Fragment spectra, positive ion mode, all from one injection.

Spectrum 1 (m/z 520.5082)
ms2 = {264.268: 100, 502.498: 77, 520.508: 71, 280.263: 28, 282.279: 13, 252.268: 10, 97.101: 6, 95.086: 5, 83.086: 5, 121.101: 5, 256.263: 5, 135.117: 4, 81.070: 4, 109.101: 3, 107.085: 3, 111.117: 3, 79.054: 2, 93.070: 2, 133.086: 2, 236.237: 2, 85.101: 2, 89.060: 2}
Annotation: Fragments are those of a ceramide. Mass fits Cer 18:1;O2/16:0, C34H67NO3, as [M+H-H2O]+. Double-bond positions are not determined. Elutes at 802 s. CE 25.

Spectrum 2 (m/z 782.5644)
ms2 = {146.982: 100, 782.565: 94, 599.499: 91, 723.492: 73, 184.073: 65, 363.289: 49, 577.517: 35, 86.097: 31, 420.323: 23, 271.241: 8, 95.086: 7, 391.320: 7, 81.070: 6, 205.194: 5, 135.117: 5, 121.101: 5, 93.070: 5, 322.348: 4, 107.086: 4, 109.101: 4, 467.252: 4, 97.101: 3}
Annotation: Lipid PC 34:1 (C42H82NO8P, [M+Na]+); chains and positions are not fixed. Elutes at 802 s. CE 25.

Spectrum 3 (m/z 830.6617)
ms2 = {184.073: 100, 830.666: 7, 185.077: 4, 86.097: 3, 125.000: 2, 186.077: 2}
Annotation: Lipid: PC 39:1 (C47H92NO8P, [M+H]+). Elutes at 802 s. CE 25.

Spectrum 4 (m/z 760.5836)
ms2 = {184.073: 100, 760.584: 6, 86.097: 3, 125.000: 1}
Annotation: Ion C42H83NO8P+, likely [M+H]+ of C42H82NO8P; structure open. Likely class: Glycerophospholipids. Elutes at 802 s. CE 25.

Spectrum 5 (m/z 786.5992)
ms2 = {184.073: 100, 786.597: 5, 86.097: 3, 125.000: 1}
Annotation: Composition C44H85NO8P+; not identified further. Elutes at 803 s. CE 25.

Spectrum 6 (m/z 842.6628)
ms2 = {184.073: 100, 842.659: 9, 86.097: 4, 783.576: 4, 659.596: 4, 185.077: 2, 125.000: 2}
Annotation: Fragments are those of a phosphatidylcholine. Mass fits PC 40:2, C48H92NO8P, as [M+H]+. Elutes at 803 s. CE 25.

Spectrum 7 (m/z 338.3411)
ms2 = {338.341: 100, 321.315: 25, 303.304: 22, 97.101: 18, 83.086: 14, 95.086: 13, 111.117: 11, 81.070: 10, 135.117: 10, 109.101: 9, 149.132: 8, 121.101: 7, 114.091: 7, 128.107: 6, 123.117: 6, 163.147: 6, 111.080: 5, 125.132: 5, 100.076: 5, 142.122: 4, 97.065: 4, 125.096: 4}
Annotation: Ion C22H44NO+, likely [M+H]+ of C22H43NO; structure open. Likely class: Fatty Acyls. Elutes at 803 s. CE 25.

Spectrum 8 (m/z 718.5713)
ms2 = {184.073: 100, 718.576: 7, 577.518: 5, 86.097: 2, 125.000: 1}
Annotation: Ion C40H81NO7P+, likely [M+H]+ of C40H80NO7P; structure open. Elutes at 803 s. CE 25.

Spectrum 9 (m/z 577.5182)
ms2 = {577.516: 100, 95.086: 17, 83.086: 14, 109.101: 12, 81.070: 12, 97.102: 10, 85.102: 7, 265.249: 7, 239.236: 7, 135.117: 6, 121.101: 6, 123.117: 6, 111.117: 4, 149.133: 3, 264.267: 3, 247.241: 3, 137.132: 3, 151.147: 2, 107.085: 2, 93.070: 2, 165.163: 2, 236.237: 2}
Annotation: No annotation. Elutes at 804 s. CE 25.

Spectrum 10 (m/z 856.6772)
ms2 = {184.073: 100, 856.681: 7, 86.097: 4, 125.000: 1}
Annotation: Ion C49H95NO8P+, likely [M+H]+ of C49H94NO8P; structure open. Likely class: Glycerophospholipids. Elutes at 804 s. CE 25.

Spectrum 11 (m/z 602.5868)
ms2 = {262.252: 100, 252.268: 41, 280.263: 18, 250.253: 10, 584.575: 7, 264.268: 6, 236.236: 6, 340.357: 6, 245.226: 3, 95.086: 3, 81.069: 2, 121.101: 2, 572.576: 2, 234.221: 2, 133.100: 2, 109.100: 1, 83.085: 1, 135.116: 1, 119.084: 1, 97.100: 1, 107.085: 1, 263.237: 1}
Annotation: Ion C40H76NO2+, likely [M+H-H2O]+ of C40H77NO3; structure open. Elutes at 804 s. CE 25.

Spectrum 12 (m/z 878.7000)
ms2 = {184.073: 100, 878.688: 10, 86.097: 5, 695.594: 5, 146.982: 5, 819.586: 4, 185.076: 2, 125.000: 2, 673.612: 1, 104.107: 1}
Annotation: Lipid PC O-44:5 (C52H96NO7P, [M+H]+); chains and positions are not fixed. Elutes at 804 s. CE 25.

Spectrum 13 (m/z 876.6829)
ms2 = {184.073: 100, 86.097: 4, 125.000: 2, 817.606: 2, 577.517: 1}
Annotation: ether phosphatidylcholine; PC O-44:6; C52H94NO7P; [M+H]+. Elutes at 804 s. CE 25.

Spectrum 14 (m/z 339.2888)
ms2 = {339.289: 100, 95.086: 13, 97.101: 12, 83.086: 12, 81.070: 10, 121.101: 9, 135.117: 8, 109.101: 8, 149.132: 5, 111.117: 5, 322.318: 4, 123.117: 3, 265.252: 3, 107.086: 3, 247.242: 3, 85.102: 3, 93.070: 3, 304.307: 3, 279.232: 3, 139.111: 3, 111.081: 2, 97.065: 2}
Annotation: Composition C21H39O3+; not identified further. May be an in-source fragment. Elutes at 805 s. CE 25.

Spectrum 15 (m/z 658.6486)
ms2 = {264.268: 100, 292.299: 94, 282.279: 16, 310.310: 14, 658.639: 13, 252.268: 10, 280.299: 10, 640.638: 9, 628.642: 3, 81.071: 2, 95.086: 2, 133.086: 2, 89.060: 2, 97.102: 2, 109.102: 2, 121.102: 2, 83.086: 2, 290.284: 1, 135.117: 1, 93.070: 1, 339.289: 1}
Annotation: Fragments are those of a ceramide. Mass fits Cer 44:2;O2, C44H85NO3, as [M+H-H2O]+. Sum composition; the individual chains are not resolved. Elutes at 805 s. CE 25.

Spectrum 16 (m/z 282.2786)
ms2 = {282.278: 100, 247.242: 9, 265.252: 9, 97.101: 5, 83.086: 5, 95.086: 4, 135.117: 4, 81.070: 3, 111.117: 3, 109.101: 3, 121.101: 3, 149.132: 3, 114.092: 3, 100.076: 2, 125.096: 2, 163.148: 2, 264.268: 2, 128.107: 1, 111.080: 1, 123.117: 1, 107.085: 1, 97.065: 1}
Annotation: Composition C18H36NO+; not identified further. May be an in-source fragment. Elutes at 805 s. CE 25.

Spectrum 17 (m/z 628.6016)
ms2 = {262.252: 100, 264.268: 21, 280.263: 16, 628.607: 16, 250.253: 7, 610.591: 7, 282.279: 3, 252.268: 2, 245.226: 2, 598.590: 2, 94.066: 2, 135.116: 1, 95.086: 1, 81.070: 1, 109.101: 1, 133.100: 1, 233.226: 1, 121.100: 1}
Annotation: Composition C42H78NO2+; not identified further. Elutes at 805 s. CE 25.

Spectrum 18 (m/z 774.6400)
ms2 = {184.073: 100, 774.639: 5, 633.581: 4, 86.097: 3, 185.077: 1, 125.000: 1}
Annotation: Unassigned. Elutes at 805 s. CE 25.

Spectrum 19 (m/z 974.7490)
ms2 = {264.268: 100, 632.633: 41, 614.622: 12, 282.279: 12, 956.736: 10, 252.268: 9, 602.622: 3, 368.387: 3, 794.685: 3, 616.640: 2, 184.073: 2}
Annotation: Lipid Hex2Cer 18:1;O2/24:0 (C54H103NO13, [M+H]+), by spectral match. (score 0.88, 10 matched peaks). Elutes at 807 s. CE 25.

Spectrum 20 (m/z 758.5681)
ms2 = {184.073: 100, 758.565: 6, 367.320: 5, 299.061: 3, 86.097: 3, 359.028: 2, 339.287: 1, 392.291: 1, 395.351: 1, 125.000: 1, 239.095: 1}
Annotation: Lipid: PC 34:2 (C42H80NO8P, [M+H]+). Elutes at 807 s. CE 25.

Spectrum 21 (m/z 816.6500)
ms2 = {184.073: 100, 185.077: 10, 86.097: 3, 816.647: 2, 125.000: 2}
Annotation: Ion C46H91NO8P+, likely [M+H]+ of C46H90NO8P; structure open. Elutes at 807 s. CE 25.

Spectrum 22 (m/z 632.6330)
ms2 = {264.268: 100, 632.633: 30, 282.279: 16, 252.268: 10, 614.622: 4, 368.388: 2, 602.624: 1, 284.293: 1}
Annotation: Composition C42H82NO2+; not identified further. Likely class: Sphingolipids. Elutes at 808 s. CE 25.

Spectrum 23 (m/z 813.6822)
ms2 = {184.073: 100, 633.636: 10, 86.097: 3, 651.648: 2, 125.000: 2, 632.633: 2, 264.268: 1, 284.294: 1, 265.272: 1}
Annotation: Lipid: SM 42:2;O2 (C47H93N2O6P, [M+H]+). Only the total of carbons and double bonds is known. Elutes at 808 s. CE 25.

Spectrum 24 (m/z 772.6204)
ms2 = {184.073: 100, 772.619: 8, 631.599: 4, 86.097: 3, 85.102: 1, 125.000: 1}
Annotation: ether phosphatidylcholine; PC O-36:2; C44H86NO7P; [M+H]+. Sum composition; the individual chains are not resolved. Elutes at 808 s. CE 25.

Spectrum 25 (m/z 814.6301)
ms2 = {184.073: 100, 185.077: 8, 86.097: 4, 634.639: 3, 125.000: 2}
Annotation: Ion C46H89NO8P+, likely [M+H]+ of C46H88NO8P; structure open. Elutes at 808 s. CE 25.

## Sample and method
Organism: Homo sapiens
Instrument: ABI Sciex 6600 TripleTOF
Genotype: circLARP2 knockout
Material: Cultured cells
Strain: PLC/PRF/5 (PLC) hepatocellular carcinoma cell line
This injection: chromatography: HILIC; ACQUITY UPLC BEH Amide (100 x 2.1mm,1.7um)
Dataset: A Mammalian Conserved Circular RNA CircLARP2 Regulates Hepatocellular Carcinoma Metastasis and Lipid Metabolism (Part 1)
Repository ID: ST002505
